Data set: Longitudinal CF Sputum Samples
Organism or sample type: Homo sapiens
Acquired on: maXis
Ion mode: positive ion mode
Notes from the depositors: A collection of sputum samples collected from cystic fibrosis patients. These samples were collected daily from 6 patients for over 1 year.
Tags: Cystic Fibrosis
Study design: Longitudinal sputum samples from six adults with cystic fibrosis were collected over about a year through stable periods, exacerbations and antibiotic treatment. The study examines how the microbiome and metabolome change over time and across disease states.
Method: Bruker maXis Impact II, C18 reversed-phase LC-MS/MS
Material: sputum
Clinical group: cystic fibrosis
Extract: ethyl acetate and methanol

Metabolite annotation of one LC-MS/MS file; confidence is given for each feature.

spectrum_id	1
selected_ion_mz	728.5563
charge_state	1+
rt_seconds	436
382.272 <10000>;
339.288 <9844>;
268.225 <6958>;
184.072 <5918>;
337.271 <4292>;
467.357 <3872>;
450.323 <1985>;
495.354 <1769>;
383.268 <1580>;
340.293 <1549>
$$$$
Composition C41H79NO7P+; not identified further. Class: Glycerophospholipids. Confidence 0.97.
Assigned peaks: 268.225 C16H30NO2+; 337.271 C21H37O3+; 339.288 C21H39O3+; 382.272 C25H36NO2+; 450.323 C27H47O3P+•; 495.354 C29H52O4P+

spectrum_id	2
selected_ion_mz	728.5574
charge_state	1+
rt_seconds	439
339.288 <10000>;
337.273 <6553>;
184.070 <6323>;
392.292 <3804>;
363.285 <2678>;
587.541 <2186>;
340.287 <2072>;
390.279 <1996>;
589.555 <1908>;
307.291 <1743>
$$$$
Composition C41H79NO7P+; not identified further. Class: Glycerophospholipids. Confidence 0.98.
Assigned peaks: 337.273 C21H37O3+; 339.288 C21H39O3+; 363.285 C23H39O3+; 392.292 C27H38NO+; 589.555 C39H73O3+

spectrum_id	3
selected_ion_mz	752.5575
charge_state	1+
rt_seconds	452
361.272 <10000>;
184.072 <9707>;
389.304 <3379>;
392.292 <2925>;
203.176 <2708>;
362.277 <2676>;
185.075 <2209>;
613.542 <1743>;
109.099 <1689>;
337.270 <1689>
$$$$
Composition C43H79NO7P+; not identified further. Class: Glycerophospholipids. Confidence 0.99.
Assigned peaks: 337.270 C21H37O3+; 361.272 C23H37O3+

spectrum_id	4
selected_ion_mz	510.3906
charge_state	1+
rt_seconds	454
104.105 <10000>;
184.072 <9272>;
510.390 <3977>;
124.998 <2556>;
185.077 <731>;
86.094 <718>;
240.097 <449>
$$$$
[M+H]+ of LPC O-18:0, C26H56NO6P; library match, given at the level the spectrum supports. (ether lysophosphatidylcholine).
Assigned peaks: 124.998 C2H6O4P+; 510.390 C26H57NO6P+ (precursor)

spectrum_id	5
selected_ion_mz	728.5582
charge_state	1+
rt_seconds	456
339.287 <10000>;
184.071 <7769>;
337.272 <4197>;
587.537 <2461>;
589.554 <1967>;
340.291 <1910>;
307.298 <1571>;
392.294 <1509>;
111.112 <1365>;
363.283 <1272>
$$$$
Composition C41H79NO7P+; not identified further. Class: Glycerophospholipids. Confidence 0.98.
Assigned peaks: 307.298 C21H39O+; 337.272 C21H37O3+; 339.287 C21H39O3+; 392.294 C27H38NO+; 587.537 C39H71O3+; 589.554 C39H73O3+

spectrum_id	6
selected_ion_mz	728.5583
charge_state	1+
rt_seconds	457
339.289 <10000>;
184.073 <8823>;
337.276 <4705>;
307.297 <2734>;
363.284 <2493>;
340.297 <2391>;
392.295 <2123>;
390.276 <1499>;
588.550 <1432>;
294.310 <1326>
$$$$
Composition C41H79NO7P+; not identified further. Class: Glycerophospholipids. Confidence 0.98.
Assigned peaks: 307.297 C21H39O+; 337.276 C24H35N+•; 339.289 C24H37N+•; 340.297 C24H38N+

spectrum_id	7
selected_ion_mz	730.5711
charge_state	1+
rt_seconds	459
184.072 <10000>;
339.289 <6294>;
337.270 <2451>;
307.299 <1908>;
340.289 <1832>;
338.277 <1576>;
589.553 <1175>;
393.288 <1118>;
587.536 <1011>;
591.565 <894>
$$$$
Composition C41H81NO7P+; not identified further. Class: Glycerophospholipids. Confidence 1.00.
Assigned peaks: 307.299 C21H39O+; 337.270 C21H37O3+; 587.536 C39H71O3+; 589.553 C39H73O3+; 591.565 C39H75O3+

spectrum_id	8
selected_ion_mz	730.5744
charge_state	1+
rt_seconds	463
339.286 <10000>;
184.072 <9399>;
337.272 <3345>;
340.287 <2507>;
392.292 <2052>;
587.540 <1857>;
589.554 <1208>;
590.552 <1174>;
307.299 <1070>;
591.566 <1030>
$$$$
Composition C41H81NO7P+; not identified further. Class: Glycerophospholipids. Confidence 1.00.
Assigned peaks: 337.272 C21H37O3+; 339.286 C21H39O3+; 589.554 C39H73O3+; 591.566 C39H75O3+
